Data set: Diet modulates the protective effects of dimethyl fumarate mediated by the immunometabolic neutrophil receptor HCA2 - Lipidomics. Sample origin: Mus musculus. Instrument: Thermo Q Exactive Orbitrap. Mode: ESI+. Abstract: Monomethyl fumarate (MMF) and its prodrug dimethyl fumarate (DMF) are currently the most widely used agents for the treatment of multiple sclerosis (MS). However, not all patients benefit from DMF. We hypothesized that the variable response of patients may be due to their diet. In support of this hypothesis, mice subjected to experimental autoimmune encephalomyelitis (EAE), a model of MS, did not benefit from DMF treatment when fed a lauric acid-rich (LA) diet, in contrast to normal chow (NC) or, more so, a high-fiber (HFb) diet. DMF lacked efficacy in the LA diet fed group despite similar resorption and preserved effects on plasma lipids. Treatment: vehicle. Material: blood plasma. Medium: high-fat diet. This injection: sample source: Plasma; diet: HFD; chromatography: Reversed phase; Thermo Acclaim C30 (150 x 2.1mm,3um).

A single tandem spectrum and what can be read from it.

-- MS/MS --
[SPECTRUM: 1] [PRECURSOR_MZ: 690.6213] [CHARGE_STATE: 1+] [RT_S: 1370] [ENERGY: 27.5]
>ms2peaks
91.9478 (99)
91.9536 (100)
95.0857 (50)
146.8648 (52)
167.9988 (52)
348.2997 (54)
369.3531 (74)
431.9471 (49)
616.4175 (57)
cholesteryl ester; CE 20:4; C47H76O2; [M+NH4]+.
Assigned peaks: 95.0857 C7H11+ | 369.3531 C27H45+
